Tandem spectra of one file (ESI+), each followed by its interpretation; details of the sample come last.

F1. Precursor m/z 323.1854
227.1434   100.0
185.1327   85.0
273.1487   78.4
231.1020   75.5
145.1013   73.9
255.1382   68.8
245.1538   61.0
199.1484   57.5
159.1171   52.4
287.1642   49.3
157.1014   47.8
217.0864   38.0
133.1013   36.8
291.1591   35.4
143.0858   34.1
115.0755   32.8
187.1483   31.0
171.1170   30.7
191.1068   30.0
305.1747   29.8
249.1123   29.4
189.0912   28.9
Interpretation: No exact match. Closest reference: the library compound, COC(=O)C1=CC(O)C23OC1CC2(C)CCC(C(C)C)O3 ([M+H]+ 297.1697), shifted by +26.0157 (+C2H2). Ion C18H27O5+, neutral C18H26O5. The link is tentative. Retention 477 s.
Annotated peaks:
m/z 133.1013 C10H13+
m/z 143.0858 C11H11+
m/z 157.1014 C12H13+
m/z 159.1171 C12H15+
m/z 171.1170 C13H15+
m/z 185.1327 C14H17+
m/z 189.0912 C12H13O2+
m/z 191.1068 C12H15O2+
m/z 199.1484 C15H19+
m/z 227.1434 C16H19O+
m/z 245.1538 C16H21O2+
m/z 255.1382 C17H19O2+
m/z 273.1487 C17H21O3+
m/z 287.1642 C18H23O3+
m/z 291.1591 C17H23O4+

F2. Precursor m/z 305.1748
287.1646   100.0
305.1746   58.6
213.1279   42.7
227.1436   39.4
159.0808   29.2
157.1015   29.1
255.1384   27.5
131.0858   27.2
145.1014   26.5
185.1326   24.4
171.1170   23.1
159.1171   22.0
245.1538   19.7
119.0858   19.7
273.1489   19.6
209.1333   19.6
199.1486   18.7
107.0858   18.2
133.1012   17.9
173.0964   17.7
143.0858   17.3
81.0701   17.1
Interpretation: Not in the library, but it fragments like parthenolide (C=C1C(=O)OC2C1CCC(C)=CCCC1(C)OC21) offset by +56.0262 = +C3H4O. Ion C18H25O4+, neutral C18H24O4. The scaffold is a hypothesis. Retention 459 s.
Annotated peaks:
m/z 81.0701 C6H9+
m/z 107.0858 C8H11+
m/z 119.0858 C9H11+
m/z 131.0858 C10H11+
m/z 133.1012 C10H13+
m/z 143.0858 C11H11+
m/z 157.1015 C12H13+
m/z 159.1171 C12H15+
m/z 171.1170 C13H15+
m/z 173.0964 C12H13O+
m/z 185.1326 C14H17+
m/z 213.1279 C15H17O+
m/z 227.1436 C16H19O+
m/z 245.1538 C16H21O2+
m/z 287.1646 C18H23O3+
m/z 305.1746 C18H25O4+ (precursor)

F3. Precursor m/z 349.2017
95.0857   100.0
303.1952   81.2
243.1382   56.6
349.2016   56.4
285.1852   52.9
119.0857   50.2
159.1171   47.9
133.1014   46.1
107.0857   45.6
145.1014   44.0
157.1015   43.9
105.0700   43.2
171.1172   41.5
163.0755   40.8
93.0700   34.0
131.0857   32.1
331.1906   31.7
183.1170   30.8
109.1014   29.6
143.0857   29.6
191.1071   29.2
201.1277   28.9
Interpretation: The ion is C20H29O5+. Retention 473 s.
Annotated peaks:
m/z 93.0700 C7H9+
m/z 95.0857 C7H11+
m/z 105.0700 C8H9+
m/z 107.0857 C8H11+
m/z 109.1014 C8H13+
m/z 119.0857 C9H11+
m/z 131.0857 C10H11+
m/z 133.1014 C10H13+
m/z 143.0857 C11H11+
m/z 157.1015 C12H13+
m/z 159.1171 C12H15+
m/z 163.0755 C10H11O2+
m/z 171.1172 C13H15+
m/z 183.1170 C14H15+
m/z 191.1071 C12H15O2+
m/z 201.1277 C14H17O+
m/z 243.1382 C16H19O2+
m/z 285.1852 C19H25O2+
m/z 303.1952 C19H27O3+
m/z 331.1906 C20H27O4+
m/z 349.2016 C20H29O5+ (precursor)

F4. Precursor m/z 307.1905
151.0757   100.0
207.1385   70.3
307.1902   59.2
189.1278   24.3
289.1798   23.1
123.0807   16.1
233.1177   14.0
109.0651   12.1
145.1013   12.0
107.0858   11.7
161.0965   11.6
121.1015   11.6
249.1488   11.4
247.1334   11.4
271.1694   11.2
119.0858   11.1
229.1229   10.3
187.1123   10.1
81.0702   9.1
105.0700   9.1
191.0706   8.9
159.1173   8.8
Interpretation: The ion is C18H27O4+. Retention 446 s.
Annotated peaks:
m/z 81.0702 C6H9+
m/z 105.0700 C8H9+
m/z 107.0858 C8H11+
m/z 109.0651 C7H9O+
m/z 119.0858 C9H11+
m/z 121.1015 C9H13+
m/z 123.0807 C8H11O+
m/z 151.0757 C9H11O2+
m/z 159.1173 C12H15+
m/z 161.0965 C11H13O+
m/z 187.1123 C13H15O+
m/z 189.1278 C13H17O+
m/z 191.0706 C11H11O3+
m/z 207.1385 C13H19O2+
m/z 229.1229 C15H17O2+
m/z 233.1177 C14H17O3+
m/z 247.1334 C15H19O3+
m/z 249.1488 C15H21O3+
m/z 271.1694 C18H23O2+
m/z 289.1798 C18H25O3+
m/z 307.1902 C18H27O4+ (precursor)

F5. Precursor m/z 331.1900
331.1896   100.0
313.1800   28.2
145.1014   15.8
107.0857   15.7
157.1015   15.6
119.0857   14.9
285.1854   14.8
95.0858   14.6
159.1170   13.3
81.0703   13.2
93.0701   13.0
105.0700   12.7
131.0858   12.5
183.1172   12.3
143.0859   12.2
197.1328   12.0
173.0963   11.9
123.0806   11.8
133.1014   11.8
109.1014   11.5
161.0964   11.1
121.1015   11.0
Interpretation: The ion is C20H27O4+. Retention 472 s.
Annotated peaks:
m/z 81.0703 C6H9+
m/z 93.0701 C7H9+
m/z 95.0858 C7H11+
m/z 105.0700 C8H9+
m/z 107.0857 C8H11+
m/z 109.1014 C8H13+
m/z 119.0857 C9H11+
m/z 121.1015 C9H13+
m/z 123.0806 C8H11O+
m/z 131.0858 C10H11+
m/z 133.1014 C10H13+
m/z 143.0859 C11H11+
m/z 157.1015 C12H13+
m/z 159.1170 C12H15+
m/z 161.0964 C11H13O+
m/z 173.0963 C12H13O+
m/z 183.1172 C14H15+
m/z 197.1328 C15H17+
m/z 285.1854 C19H25O2+
m/z 313.1800 C20H25O3+
m/z 331.1896 C20H27O4+ (precursor)

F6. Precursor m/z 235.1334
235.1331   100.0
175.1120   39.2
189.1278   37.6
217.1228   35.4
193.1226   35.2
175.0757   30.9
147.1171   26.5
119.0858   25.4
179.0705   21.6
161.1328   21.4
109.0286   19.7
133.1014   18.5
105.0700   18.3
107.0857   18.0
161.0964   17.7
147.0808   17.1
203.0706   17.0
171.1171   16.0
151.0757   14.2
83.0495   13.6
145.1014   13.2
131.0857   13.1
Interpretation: The ion is C14H19O3+. Retention 448 s.
Annotated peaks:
m/z 83.0495 C5H7O+
m/z 105.0700 C8H9+
m/z 107.0857 C8H11+
m/z 109.0286 C6H5O2+
m/z 119.0858 C9H11+
m/z 131.0857 C10H11+
m/z 133.1014 C10H13+
m/z 147.0808 C10H11O+
m/z 147.1171 C11H15+
m/z 151.0757 C9H11O2+
m/z 161.0964 C11H13O+
m/z 161.1328 C12H17+
m/z 171.1171 C13H15+
m/z 175.0757 C11H11O2+
m/z 175.1120 C12H15O+
m/z 179.0705 C10H11O3+
m/z 189.1278 C13H17O+
m/z 193.1226 C12H17O2+
m/z 217.1228 C14H17O2+
m/z 235.1331 C14H19O3+ (precursor)

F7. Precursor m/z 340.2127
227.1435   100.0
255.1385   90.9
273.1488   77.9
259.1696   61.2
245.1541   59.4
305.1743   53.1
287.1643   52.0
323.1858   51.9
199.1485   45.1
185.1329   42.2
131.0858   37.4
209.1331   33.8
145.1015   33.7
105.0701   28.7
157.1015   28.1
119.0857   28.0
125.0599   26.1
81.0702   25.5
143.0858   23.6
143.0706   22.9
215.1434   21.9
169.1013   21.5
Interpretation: C18H30NO5+; most likely C18H26O5 as [M+NH4]+. No structure assigned. Retention 462 s.
Annotated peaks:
m/z 81.0702 C6H9+
m/z 105.0701 C8H9+
m/z 119.0857 C9H11+
m/z 125.0599 C7H9O2+
m/z 131.0858 C10H11+
m/z 143.0706 C7H11O3+
m/z 143.0858 C11H11+
m/z 157.1015 C12H13+
m/z 169.1013 C13H13+
m/z 185.1329 C14H17+
m/z 199.1485 C15H19+
m/z 209.1331 C16H17+
m/z 215.1434 C15H19O+
m/z 227.1435 C16H19O+
m/z 245.1541 C16H21O2+
m/z 255.1385 C17H19O2+
m/z 259.1696 C17H23O2+
m/z 273.1488 C17H21O3+
m/z 287.1643 C18H23O3+
m/z 305.1743 C18H25O4+
m/z 323.1858 C18H27O5+

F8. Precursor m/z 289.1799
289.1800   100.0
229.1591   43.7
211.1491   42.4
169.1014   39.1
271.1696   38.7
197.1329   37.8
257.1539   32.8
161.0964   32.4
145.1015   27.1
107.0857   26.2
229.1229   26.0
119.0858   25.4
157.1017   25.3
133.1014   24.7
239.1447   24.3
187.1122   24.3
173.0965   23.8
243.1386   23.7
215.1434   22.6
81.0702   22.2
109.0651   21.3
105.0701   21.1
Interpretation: The ion is C18H25O3+. Retention 459 s.
Annotated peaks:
m/z 81.0702 C6H9+
m/z 105.0701 C8H9+
m/z 107.0857 C8H11+
m/z 109.0651 C7H9O+
m/z 119.0858 C9H11+
m/z 133.1014 C10H13+
m/z 157.1017 C12H13+
m/z 161.0964 C11H13O+
m/z 169.1014 C13H13+
m/z 173.0965 C12H13O+
m/z 187.1122 C13H15O+
m/z 197.1329 C15H17+
m/z 211.1491 C16H19+
m/z 215.1434 C15H19O+
m/z 229.1229 C15H17O2+
m/z 229.1591 C16H21O+
m/z 243.1386 C16H19O2+
m/z 257.1539 C17H21O2+
m/z 271.1696 C18H23O2+
m/z 289.1800 C18H25O3+ (precursor)

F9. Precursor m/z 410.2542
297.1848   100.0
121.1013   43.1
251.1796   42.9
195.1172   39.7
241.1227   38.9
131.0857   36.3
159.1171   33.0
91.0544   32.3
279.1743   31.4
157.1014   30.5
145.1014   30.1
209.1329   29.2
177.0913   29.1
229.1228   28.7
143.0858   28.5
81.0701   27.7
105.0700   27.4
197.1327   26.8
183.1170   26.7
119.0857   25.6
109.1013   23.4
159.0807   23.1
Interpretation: C22H36NO6+; most likely C22H32O6 as [M+NH4]+. No structure assigned. Retention 480 s.
Annotated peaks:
m/z 81.0701 C6H9+
m/z 91.0544 C7H7+
m/z 105.0700 C8H9+
m/z 109.1013 C8H13+
m/z 119.0857 C9H11+
m/z 121.1013 C9H13+
m/z 131.0857 C10H11+
m/z 143.0858 C11H11+
m/z 157.1014 C12H13+
m/z 159.0807 C11H11O+
m/z 159.1171 C12H15+
m/z 177.0913 C11H13O2+
m/z 183.1170 C14H15+
m/z 195.1172 C15H15+
m/z 197.1327 C15H17+
m/z 209.1329 C16H17+
m/z 251.1796 C19H23+
m/z 279.1743 C20H23O+
m/z 297.1848 C20H25O2+

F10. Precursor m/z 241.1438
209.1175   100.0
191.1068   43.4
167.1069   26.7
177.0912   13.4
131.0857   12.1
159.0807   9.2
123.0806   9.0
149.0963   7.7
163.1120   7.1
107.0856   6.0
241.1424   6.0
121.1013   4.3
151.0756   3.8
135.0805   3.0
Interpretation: C13H21O4+; most likely C13H20O4 as [M+H]+. No structure assigned. Retention 474 s.
Annotated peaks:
m/z 107.0856 C8H11+
m/z 121.1013 C9H13+
m/z 123.0806 C8H11O+
m/z 131.0857 C10H11+
m/z 149.0963 C10H13O+
m/z 159.0807 C11H11O+
m/z 163.1120 C11H15O+
m/z 167.1069 C10H15O2+
m/z 177.0912 C11H13O2+
m/z 191.1068 C12H15O2+
m/z 209.1175 C12H17O3+
m/z 241.1424 C13H21O4+ (precursor)

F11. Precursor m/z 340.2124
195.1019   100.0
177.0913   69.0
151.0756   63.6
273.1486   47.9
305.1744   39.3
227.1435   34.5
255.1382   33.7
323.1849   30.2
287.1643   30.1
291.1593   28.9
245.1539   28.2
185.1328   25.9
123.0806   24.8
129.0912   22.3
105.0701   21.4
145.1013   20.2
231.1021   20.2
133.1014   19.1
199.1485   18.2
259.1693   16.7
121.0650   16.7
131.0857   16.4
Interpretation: The ion is C18H30NO5+. Retention 475 s.
Annotated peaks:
m/z 105.0701 C8H9+
m/z 121.0650 C8H9O+
m/z 123.0806 C8H11O+
m/z 129.0912 C7H13O2+
m/z 131.0857 C10H11+
m/z 133.1014 C10H13+
m/z 151.0756 C9H11O2+
m/z 177.0913 C11H13O2+
m/z 185.1328 C14H17+
m/z 195.1019 C11H15O3+
m/z 199.1485 C15H19+
m/z 227.1435 C16H19O+
m/z 245.1539 C16H21O2+
m/z 255.1382 C17H19O2+
m/z 259.1693 C17H23O2+
m/z 273.1486 C17H21O3+
m/z 287.1643 C18H23O3+
m/z 291.1593 C17H23O4+
m/z 305.1744 C18H25O4+
m/z 323.1849 C18H27O5+

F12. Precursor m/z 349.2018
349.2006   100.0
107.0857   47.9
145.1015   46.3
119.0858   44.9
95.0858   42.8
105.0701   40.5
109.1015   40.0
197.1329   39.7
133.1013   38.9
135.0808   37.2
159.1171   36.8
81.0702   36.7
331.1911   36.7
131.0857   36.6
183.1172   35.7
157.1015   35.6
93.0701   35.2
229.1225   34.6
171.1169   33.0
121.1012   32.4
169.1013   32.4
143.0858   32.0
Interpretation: C20H29O5+; most likely C20H28O5 as [M+H]+. No structure assigned. Retention 456 s.
Annotated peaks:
m/z 81.0702 C6H9+
m/z 93.0701 C7H9+
m/z 95.0858 C7H11+
m/z 105.0701 C8H9+
m/z 107.0857 C8H11+
m/z 109.1015 C8H13+
m/z 119.0858 C9H11+
m/z 121.1012 C9H13+
m/z 131.0857 C10H11+
m/z 133.1013 C10H13+
m/z 135.0808 C9H11O+
m/z 143.0858 C11H11+
m/z 157.1015 C12H13+
m/z 159.1171 C12H15+
m/z 169.1013 C13H13+
m/z 171.1169 C13H15+
m/z 183.1172 C14H15+
m/z 197.1329 C15H17+
m/z 229.1225 C15H17O2+
m/z 331.1911 C20H27O4+
m/z 349.2006 C20H29O5+ (precursor)

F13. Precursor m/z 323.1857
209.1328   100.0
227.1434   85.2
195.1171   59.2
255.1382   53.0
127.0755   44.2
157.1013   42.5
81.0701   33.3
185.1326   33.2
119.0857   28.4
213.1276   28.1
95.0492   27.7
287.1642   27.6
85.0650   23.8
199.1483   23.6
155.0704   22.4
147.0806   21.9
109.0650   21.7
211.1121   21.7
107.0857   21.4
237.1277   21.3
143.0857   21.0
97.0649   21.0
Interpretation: C18H27O5+; most likely C18H26O5 as [M+H]+. No structure assigned. Retention 452 s.
Annotated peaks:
m/z 81.0701 C6H9+
m/z 85.0650 C5H9O+
m/z 95.0492 C6H7O+
m/z 97.0649 C6H9O+
m/z 107.0857 C8H11+
m/z 109.0650 C7H9O+
m/z 119.0857 C9H11+
m/z 127.0755 C7H11O2+
m/z 143.0857 C11H11+
m/z 147.0806 C10H11O+
m/z 155.0704 C8H11O3+
m/z 157.1013 C12H13+
m/z 185.1326 C14H17+
m/z 195.1171 C15H15+
m/z 199.1483 C15H19+
m/z 209.1328 C16H17+
m/z 211.1121 C15H15O+
m/z 213.1276 C15H17O+
m/z 227.1434 C16H19O+
m/z 237.1277 C17H17O+
m/z 255.1382 C17H19O2+
m/z 287.1642 C18H23O3+

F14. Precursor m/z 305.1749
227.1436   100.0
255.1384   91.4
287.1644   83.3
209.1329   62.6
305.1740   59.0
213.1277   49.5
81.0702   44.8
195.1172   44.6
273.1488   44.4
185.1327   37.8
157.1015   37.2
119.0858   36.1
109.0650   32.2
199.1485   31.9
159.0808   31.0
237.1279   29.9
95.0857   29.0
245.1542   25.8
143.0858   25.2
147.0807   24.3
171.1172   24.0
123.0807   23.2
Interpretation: The ion is C18H25O4+. Retention 453 s.
Annotated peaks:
m/z 81.0702 C6H9+
m/z 95.0857 C7H11+
m/z 109.0650 C7H9O+
m/z 119.0858 C9H11+
m/z 123.0807 C8H11O+
m/z 143.0858 C11H11+
m/z 147.0807 C10H11O+
m/z 157.1015 C12H13+
m/z 159.0808 C11H11O+
m/z 171.1172 C13H15+
m/z 185.1327 C14H17+
m/z 195.1172 C15H15+
m/z 199.1485 C15H19+
m/z 209.1329 C16H17+
m/z 213.1277 C15H17O+
m/z 227.1436 C16H19O+
m/z 237.1279 C17H17O+
m/z 245.1542 C16H21O2+
m/z 255.1384 C17H19O2+
m/z 273.1488 C17H21O3+
m/z 287.1644 C18H23O3+
m/z 305.1740 C18H25O4+ (precursor)

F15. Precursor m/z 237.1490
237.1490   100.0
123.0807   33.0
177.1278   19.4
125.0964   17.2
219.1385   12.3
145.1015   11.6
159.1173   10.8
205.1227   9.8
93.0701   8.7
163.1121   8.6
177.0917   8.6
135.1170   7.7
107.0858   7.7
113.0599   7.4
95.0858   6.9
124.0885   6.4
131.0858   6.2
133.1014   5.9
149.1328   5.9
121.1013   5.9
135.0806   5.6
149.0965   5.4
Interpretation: C14H21O3+; most likely C14H20O3 as [M+H]+. No structure assigned. Retention 455 s.
Annotated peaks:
m/z 93.0701 C7H9+
m/z 95.0858 C7H11+
m/z 107.0858 C8H11+
m/z 113.0599 C6H9O2+
m/z 121.1013 C9H13+
m/z 123.0807 C8H11O+
m/z 125.0964 C8H13O+
m/z 131.0858 C10H11+
m/z 133.1014 C10H13+
m/z 135.0806 C9H11O+
m/z 135.1170 C10H15+
m/z 149.0965 C10H13O+
m/z 149.1328 C11H17+
m/z 159.1173 C12H15+
m/z 163.1121 C11H15O+
m/z 177.0917 C11H13O2+
m/z 177.1278 C12H17O+
m/z 205.1227 C13H17O2+
m/z 219.1385 C14H19O2+
m/z 237.1490 C14H21O3+ (precursor)

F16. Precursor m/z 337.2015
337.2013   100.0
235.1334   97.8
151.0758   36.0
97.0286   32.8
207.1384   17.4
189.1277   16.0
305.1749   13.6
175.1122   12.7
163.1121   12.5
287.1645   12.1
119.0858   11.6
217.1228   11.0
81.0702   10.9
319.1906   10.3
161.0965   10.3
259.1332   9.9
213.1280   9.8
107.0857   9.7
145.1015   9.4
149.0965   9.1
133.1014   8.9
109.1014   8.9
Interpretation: The ion is C19H29O5+. Retention 444 s.
Annotated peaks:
m/z 81.0702 C6H9+
m/z 97.0286 C5H5O2+
m/z 107.0857 C8H11+
m/z 109.1014 C8H13+
m/z 119.0858 C9H11+
m/z 133.1014 C10H13+
m/z 149.0965 C10H13O+
m/z 151.0758 C9H11O2+
m/z 161.0965 C11H13O+
m/z 163.1121 C11H15O+
m/z 175.1122 C12H15O+
m/z 189.1277 C13H17O+
m/z 207.1384 C13H19O2+
m/z 217.1228 C14H17O2+
m/z 235.1334 C14H19O3+
m/z 259.1332 C16H19O3+
m/z 287.1645 C18H23O3+
m/z 305.1749 C18H25O4+
m/z 319.1906 C19H27O4+
m/z 337.2013 C19H29O5+ (precursor)

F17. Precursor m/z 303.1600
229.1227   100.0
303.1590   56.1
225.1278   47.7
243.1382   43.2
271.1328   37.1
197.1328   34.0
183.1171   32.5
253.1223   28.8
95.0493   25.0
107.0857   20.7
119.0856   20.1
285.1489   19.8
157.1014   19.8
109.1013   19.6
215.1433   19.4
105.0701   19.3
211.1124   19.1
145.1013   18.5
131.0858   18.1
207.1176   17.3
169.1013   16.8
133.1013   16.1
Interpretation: The ion is C18H23O4+. Retention 479 s.
Annotated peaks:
m/z 95.0493 C6H7O+
m/z 105.0701 C8H9+
m/z 107.0857 C8H11+
m/z 109.1013 C8H13+
m/z 119.0856 C9H11+
m/z 131.0858 C10H11+
m/z 133.1013 C10H13+
m/z 157.1014 C12H13+
m/z 169.1013 C13H13+
m/z 183.1171 C14H15+
m/z 197.1328 C15H17+
m/z 207.1176 C16H15+
m/z 211.1124 C15H15O+
m/z 215.1433 C15H19O+
m/z 225.1278 C16H17O+
m/z 229.1227 C15H17O2+
m/z 243.1382 C16H19O2+
m/z 253.1223 C17H17O2+
m/z 271.1328 C17H19O3+
m/z 285.1489 C18H21O3+
m/z 303.1590 C18H23O4+ (precursor)

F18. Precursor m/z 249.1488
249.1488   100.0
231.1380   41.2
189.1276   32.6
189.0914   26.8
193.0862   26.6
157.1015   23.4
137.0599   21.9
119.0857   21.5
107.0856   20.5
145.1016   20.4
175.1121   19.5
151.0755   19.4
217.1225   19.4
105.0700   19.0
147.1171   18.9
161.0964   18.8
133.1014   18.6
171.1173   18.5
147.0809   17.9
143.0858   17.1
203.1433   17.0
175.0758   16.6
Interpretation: The ion is C15H21O3+. Retention 467 s.
Annotated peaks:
m/z 105.0700 C8H9+
m/z 107.0856 C8H11+
m/z 119.0857 C9H11+
m/z 133.1014 C10H13+
m/z 137.0599 C8H9O2+
m/z 143.0858 C11H11+
m/z 147.0809 C10H11O+
m/z 147.1171 C11H15+
m/z 151.0755 C9H11O2+
m/z 157.1015 C12H13+
m/z 161.0964 C11H13O+
m/z 171.1173 C13H15+
m/z 175.0758 C11H11O2+
m/z 175.1121 C12H15O+
m/z 189.0914 C12H13O2+
m/z 189.1276 C13H17O+
m/z 193.0862 C11H13O3+
m/z 203.1433 C14H19O+
m/z 217.1225 C14H17O2+
m/z 231.1380 C15H19O2+
m/z 249.1488 C15H21O3+ (precursor)

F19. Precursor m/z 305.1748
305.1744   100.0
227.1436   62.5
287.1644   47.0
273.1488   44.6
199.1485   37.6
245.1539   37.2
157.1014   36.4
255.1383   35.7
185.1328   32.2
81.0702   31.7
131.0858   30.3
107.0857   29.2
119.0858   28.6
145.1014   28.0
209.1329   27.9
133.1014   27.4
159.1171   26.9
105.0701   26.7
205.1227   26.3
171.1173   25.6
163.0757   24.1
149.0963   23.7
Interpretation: The ion is C18H25O4+. Retention 478 s.
Annotated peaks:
m/z 81.0702 C6H9+
m/z 105.0701 C8H9+
m/z 107.0857 C8H11+
m/z 119.0858 C9H11+
m/z 131.0858 C10H11+
m/z 133.1014 C10H13+
m/z 149.0963 C10H13O+
m/z 157.1014 C12H13+
m/z 159.1171 C12H15+
m/z 163.0757 C10H11O2+
m/z 171.1173 C13H15+
m/z 185.1328 C14H17+
m/z 199.1485 C15H19+
m/z 205.1227 C13H17O2+
m/z 209.1329 C16H17+
m/z 227.1436 C16H19O+
m/z 245.1539 C16H21O2+
m/z 255.1383 C17H19O2+
m/z 273.1488 C17H21O3+
m/z 287.1644 C18H23O3+
m/z 305.1744 C18H25O4+ (precursor)

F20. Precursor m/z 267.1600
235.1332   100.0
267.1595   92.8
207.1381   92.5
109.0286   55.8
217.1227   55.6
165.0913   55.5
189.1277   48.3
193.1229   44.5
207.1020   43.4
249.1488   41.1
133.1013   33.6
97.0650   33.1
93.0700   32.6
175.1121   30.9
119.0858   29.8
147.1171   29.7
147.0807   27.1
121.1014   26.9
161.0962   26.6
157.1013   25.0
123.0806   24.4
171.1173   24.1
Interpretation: The ion is C15H23O4+. Retention 468 s.
Annotated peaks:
m/z 93.0700 C7H9+
m/z 97.0650 C6H9O+
m/z 109.0286 C6H5O2+
m/z 119.0858 C9H11+
m/z 121.1014 C9H13+
m/z 123.0806 C8H11O+
m/z 133.1013 C10H13+
m/z 147.0807 C10H11O+
m/z 147.1171 C11H15+
m/z 157.1013 C12H13+
m/z 161.0962 C11H13O+
m/z 165.0913 C10H13O2+
m/z 171.1173 C13H15+
m/z 175.1121 C12H15O+
m/z 189.1277 C13H17O+
m/z 193.1229 C12H17O2+
m/z 207.1020 C12H15O3+
m/z 207.1381 C13H19O2+
m/z 217.1227 C14H17O2+
m/z 235.1332 C14H19O3+
m/z 249.1488 C15H21O3+
m/z 267.1595 C15H23O4+ (precursor)

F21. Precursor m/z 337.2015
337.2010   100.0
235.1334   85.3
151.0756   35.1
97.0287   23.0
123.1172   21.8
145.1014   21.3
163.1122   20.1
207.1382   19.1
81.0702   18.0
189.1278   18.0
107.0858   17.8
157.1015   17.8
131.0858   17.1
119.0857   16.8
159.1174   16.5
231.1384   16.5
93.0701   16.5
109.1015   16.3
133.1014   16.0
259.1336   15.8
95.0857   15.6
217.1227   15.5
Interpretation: The ion is C19H29O5+. Retention 449 s.
Annotated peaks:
m/z 81.0702 C6H9+
m/z 93.0701 C7H9+
m/z 95.0857 C7H11+
m/z 97.0287 C5H5O2+
m/z 107.0858 C8H11+
m/z 109.1015 C8H13+
m/z 119.0857 C9H11+
m/z 123.1172 C9H15+
m/z 131.0858 C10H11+
m/z 133.1014 C10H13+
m/z 151.0756 C9H11O2+
m/z 157.1015 C12H13+
m/z 159.1174 C12H15+
m/z 163.1122 C11H15O+
m/z 189.1278 C13H17O+
m/z 207.1382 C13H19O2+
m/z 217.1227 C14H17O2+
m/z 231.1384 C15H19O2+
m/z 235.1334 C14H19O3+
m/z 259.1336 C16H19O3+
m/z 337.2010 C19H29O5+ (precursor)

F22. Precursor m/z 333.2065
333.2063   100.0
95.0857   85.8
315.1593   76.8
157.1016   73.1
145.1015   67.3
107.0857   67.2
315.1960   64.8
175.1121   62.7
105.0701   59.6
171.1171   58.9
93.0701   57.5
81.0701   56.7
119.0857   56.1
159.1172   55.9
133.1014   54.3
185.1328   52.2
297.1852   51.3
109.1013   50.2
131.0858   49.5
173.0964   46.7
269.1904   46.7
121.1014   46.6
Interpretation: The ion is C20H29O4+. Retention 449 s.
Annotated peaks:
m/z 81.0701 C6H9+
m/z 93.0701 C7H9+
m/z 95.0857 C7H11+
m/z 105.0701 C8H9+
m/z 107.0857 C8H11+
m/z 109.1013 C8H13+
m/z 119.0857 C9H11+
m/z 121.1014 C9H13+
m/z 131.0858 C10H11+
m/z 133.1014 C10H13+
m/z 157.1016 C12H13+
m/z 159.1172 C12H15+
m/z 171.1171 C13H15+
m/z 173.0964 C12H13O+
m/z 175.1121 C12H15O+
m/z 185.1328 C14H17+
m/z 269.1904 C19H25O+
m/z 297.1852 C20H25O2+
m/z 315.1960 C20H27O3+
m/z 333.2063 C20H29O4+ (precursor)

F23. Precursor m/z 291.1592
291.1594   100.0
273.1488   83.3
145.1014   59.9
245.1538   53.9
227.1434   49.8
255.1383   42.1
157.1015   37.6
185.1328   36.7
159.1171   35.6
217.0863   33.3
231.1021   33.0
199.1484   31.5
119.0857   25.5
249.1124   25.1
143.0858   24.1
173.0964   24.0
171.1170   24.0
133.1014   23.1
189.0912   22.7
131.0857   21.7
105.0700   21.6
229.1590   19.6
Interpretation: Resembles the [M+H]+ spectrum of Damsin (C=C1C(=O)OC2C1CCC(C)C1CCC(=O)C12C, m/z 249.1485); the precursor differs by +C2H2O. So [M+H]+ of C17H22O4. The link is tentative. Retention 476 s.
Annotated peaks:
m/z 105.0700 C8H9+
m/z 119.0857 C9H11+
m/z 131.0857 C10H11+
m/z 133.1014 C10H13+
m/z 143.0858 C11H11+
m/z 157.1015 C12H13+
m/z 159.1171 C12H15+
m/z 171.1170 C13H15+
m/z 173.0964 C12H13O+
m/z 185.1328 C14H17+
m/z 189.0912 C12H13O2+
m/z 217.0863 C13H13O3+
m/z 227.1434 C16H19O+
m/z 229.1590 C16H21O+
m/z 231.1021 C14H15O3+
m/z 245.1538 C16H21O2+
m/z 255.1383 C17H19O2+
m/z 273.1488 C17H21O3+
m/z 291.1594 C17H23O4+ (precursor)

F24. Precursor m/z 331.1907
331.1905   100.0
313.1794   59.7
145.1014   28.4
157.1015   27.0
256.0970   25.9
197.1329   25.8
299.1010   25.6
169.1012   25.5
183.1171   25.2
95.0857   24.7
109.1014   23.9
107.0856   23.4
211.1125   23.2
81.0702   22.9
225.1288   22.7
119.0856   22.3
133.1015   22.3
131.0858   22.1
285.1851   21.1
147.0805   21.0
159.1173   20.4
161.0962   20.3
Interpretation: The ion is C20H27O4+. Retention 457 s.
Annotated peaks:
m/z 81.0702 C6H9+
m/z 95.0857 C7H11+
m/z 107.0856 C8H11+
m/z 109.1014 C8H13+
m/z 119.0856 C9H11+
m/z 131.0858 C10H11+
m/z 133.1015 C10H13+
m/z 147.0805 C10H11O+
m/z 157.1015 C12H13+
m/z 159.1173 C12H15+
m/z 161.0962 C11H13O+
m/z 169.1012 C13H13+
m/z 183.1171 C14H15+
m/z 197.1329 C15H17+
m/z 211.1125 C15H15O+
m/z 285.1851 C19H25O2+
m/z 313.1794 C20H25O3+
m/z 331.1905 C20H27O4+ (precursor)

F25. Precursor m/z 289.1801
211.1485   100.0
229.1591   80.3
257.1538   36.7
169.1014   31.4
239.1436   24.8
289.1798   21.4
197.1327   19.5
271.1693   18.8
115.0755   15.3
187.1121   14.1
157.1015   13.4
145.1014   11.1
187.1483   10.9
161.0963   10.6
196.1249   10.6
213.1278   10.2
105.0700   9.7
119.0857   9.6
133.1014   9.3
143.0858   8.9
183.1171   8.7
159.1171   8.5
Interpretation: The ion is C18H25O3+. Retention 443 s.
Annotated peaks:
m/z 105.0700 C8H9+
m/z 115.0755 C6H11O2+
m/z 119.0857 C9H11+
m/z 133.1014 C10H13+
m/z 143.0858 C11H11+
m/z 157.1015 C12H13+
m/z 159.1171 C12H15+
m/z 161.0963 C11H13O+
m/z 169.1014 C13H13+
m/z 183.1171 C14H15+
m/z 187.1121 C13H15O+
m/z 187.1483 C14H19+
m/z 196.1249 C15H16+•
m/z 197.1327 C15H17+
m/z 211.1485 C16H19+
m/z 213.1278 C15H17O+
m/z 229.1591 C16H21O+
m/z 239.1436 C17H19O+
m/z 257.1538 C17H21O2+
m/z 271.1693 C18H23O2+
m/z 289.1798 C18H25O3+ (precursor)

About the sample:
Source given for the study: environmental samples
Acquired on: Q Exactive
Preparation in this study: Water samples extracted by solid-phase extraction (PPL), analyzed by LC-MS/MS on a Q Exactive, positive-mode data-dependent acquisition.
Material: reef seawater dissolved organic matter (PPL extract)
Setting: coral reef, Moorea
Extract: solid-phase extraction (PPL)
Project: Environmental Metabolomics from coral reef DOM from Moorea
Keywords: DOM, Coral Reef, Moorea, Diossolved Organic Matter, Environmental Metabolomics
